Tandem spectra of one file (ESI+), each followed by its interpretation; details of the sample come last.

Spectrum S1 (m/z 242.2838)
41.0386 (22, C3H5+), 43.0537 (75, C3H7+), 55.0520 (11), 57.0694 (100, C4H9+)
Result: The ion is C16H36N+. Likely class: Organonitrogen compounds. RT = 354 s

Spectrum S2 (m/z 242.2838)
57.0695 (15, C4H9+), 85.1009 (21, C6H13+), 112.1302 (2), 130.1580 (3, C8H20N+), 132.9850 (2), 242.2836 (100, C16H36N+ precursor)
Result: The ion is C16H36N+. RT = 356 s

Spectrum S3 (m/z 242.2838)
41.0376 (20, C3H5+), 43.0537 (41, C3H7+), 57.0693 (100, C4H9+), 71.0842 (37, C5H11+), 85.0998 (8, C6H13+), 242.2806 (7)
Result: The ion is C16H36N+. Likely class: Organonitrogen compounds. RT = 356 s

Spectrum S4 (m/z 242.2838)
42.9691 (1), 56.9778 (2), 57.0694 (14, C4H9+), 71.0849 (14, C5H11+), 85.0989 (1), 224.1652 (2), 242.2841 (100, C16H36N+ precursor)
Result: The ion is C16H36N+. RT = 358 s

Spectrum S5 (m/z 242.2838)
43.0541 (55, C3H7+), 57.0699 (100, C4H9+), 71.0849 (72, C5H11+), 242.2840 (7, C16H36N+ precursor)
Result: The ion is C16H36N+. Likely class: Organonitrogen compounds. RT = 358 s

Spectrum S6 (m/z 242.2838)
41.0372 (44), 43.0541 (100, C3H7+), 57.0691 (56, C4H9+)
Result: The ion is C16H36N+. Likely class: Organonitrogen compounds. RT = 359 s

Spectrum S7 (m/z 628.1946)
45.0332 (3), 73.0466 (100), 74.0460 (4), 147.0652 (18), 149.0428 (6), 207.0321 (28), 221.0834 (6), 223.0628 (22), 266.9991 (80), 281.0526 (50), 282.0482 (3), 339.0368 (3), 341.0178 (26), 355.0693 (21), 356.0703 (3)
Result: No annotation. RT = 359 s

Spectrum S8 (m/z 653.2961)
46.0641 (1, C2H8N+), 465.2301 (1), 477.1915 (1), 479.2403 (1), 480.2470 (2, C27H34N3O5+), 503.2436 (1), 535.2700 (6), 561.2581 (1, C32H37N2O7+ (C5H4N2 lost)), 579.2598 (10, C34H35N4O5+ (C3H6O2 lost)), 594.2818 (7), 594.4691 (1), 611.8900 (1), 621.2691 (9, C36H37N4O6+ (CH4O lost)), 622.2694 (1), 622.2934 (1), 653.2961 (100, C37H41N4O7+ precursor)
Result: Likely formula C37H40N4O7 ([M+H]+, ion C37H41N4O7+). Likely class: Tetrapyrroles and derivatives. RT = 361 s.
Structure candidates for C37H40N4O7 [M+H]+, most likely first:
C=Cc1c(C)c2cc3nc(c4c5nc(cc6[nH]c(cc1[nH]2)c(C)c6CC)C(C)=C5C(=O)OC4(OC)C(=O)OC)C(CCC(=O)OC)C3C 0.25
C=Cc1c2[nH]c(c1C)C=C1N=C(C(=C(O)C(=O)OC)C3=NC(=CC4=NC(=C2)C(C)=C4CC)C(C)=C3C(=O)OC)C(CCC(=O)OC)C1C 0.24
CCC1=C(C=O)c2cc3[nH]c(cc4nc(c5c6[nH]c(cc1n2)c(C)c6C(=O)C5(OC)C(=O)OC)C(CCC(=O)OC)C4C)c(C)c3CC (in silico) 0.03
other 0.48

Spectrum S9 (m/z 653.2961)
465.2283 (31), 479.2416 (8), 480.2525 (9, C32H34NO3+), 503.2434 (27), 504.2484 (5), 507.2682 (3), 535.2692 (23), 551.2620 (5, C33H35N4O4+), 561.2497 (8, C34H33N4O4+ (C3H8O3 lost)), 579.2586 (100, C34H35N4O5+ (C3H6O2 lost)), 580.2646 (6), 593.2737 (7, C35H37N4O5+ (C2H4O2 lost)), 594.2822 (8), 621.2686 (5, C36H37N4O6+ (CH4O lost))
Result: Likely formula C37H40N4O7 ([M+H]+, ion C37H41N4O7+). Likely class: Tetrapyrroles and derivatives. RT = 361 s.
Structure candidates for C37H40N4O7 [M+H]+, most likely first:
C=Cc1c(C)c2cc3nc(c4c5nc(cc6[nH]c(cc1[nH]2)c(C)c6CC)C(C)=C5C(=O)OC4(OC)C(=O)OC)C(CCC(=O)OC)C3C 0.25
C=Cc1c2[nH]c(c1C)C=C1N=C(C(=C(O)C(=O)OC)C3=NC(=CC4=NC(=C2)C(C)=C4CC)C(C)=C3C(=O)OC)C(CCC(=O)OC)C1C 0.24
CCC1=C(C=O)c2cc3[nH]c(cc4nc(c5c6[nH]c(cc1n2)c(C)c6C(=O)C5(OC)C(=O)OC)C(CCC(=O)OC)C4C)c(C)c3CC (in silico) 0.03
other 0.48

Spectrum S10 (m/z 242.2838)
43.0535 (10, C3H7+), 57.0694 (10, C4H9+), 71.0854 (16, C5H11+), 242.2836 (100, C16H36N+ precursor)
Result: The ion is C16H36N+. Likely class: Organonitrogen compounds. RT = 365 s

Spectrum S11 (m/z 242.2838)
43.0539 (100, C3H7+), 57.0694 (7, C4H9+), 71.0854 (49, C5H11+), 85.1000 (8, C6H13+), 242.2819 (60, C16H36N+ precursor)
Result: The ion is C16H36N+. Likely class: Organonitrogen compounds. RT = 365 s

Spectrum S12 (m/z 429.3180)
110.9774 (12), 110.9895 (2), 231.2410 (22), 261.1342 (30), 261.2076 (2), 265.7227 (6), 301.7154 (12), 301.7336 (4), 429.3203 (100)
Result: No annotation. RT = 365 s

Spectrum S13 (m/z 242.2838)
43.0538 (100, C3H7+), 57.0697 (83, C4H9+), 69.0686 (19, C5H9+), 71.0845 (5, C5H11+), 85.0992 (17), 130.1584 (5, C8H20N+), 172.1139 (6), 242.2824 (12, C16H36N+ precursor)
Result: The ion is C16H36N+. Likely class: Organonitrogen compounds. RT = 369 s

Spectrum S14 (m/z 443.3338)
259.1111 (7), 261.1311 (29, C10H22NaO6+), 278.9059 (2), 320.0123 (2), 349.3667 (4), 443.3342 (100, C23H48NaO6+ precursor)
Result: The ion is C23H48NaO6+. RT = 527 s.
Structure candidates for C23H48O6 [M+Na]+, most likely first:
2-[2-[2-[2-(2-tridecoxyethoxy)ethoxy]ethoxy]ethoxy]ethanol, CCCCCCCCCCCCCOCCOCCOCCOCCOCCO 0.17
CCCCCCCCC(CCCC)OCCOCCOCCOCCOCCO 0.08
CCCCCCCC(CCCCC)OCCOCCOCCOCCOCCO 0.06
CC(C)CCCCCCCCCCOCCOCCOCCOCCOCCO 0.04
CCCCCCCCCC(CCC)OCCOCCOCCOCCOCCO 0.04
other 0.61

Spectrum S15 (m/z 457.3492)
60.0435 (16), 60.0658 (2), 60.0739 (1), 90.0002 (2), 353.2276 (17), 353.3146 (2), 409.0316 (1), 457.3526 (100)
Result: Unknown. RT = 569 s

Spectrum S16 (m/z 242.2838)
41.0375 (32, C3H5+), 43.0539 (100, C3H7+), 57.0691 (29, C4H9+)
Result: The ion is C16H36N+. RT = 586 s

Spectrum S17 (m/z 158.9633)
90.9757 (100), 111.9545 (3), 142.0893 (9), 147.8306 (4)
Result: Unknown. RT = 589 s

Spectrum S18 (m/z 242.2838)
57.0689 (41, C4H9+), 71.0848 (21, C5H11+), 85.1005 (2, C6H13+), 99.1159 (3, C7H15+), 242.2829 (100, C16H36N+ precursor)
Result: The ion is C16H36N+. Likely class: Organonitrogen compounds. RT = 590 s

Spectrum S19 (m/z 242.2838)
43.0534 (100, C3H7+), 57.0688 (76, C4H9+), 57.9394 (4), 71.0850 (69, C5H11+), 77.9141 (6), 85.1003 (8, C6H13+), 100.1102 (5), 114.9554 (17), 128.0690 (13), 169.8913 (7), 242.2841 (23, C16H36N+ precursor)
Result: The ion is C16H36N+. Likely class: Organonitrogen compounds. RT = 590 s

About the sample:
Sample origin: Thapsia garganica
Preparation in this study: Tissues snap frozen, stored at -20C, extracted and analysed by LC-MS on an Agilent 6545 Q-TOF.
Dataset: Thapsia Chemical Defense
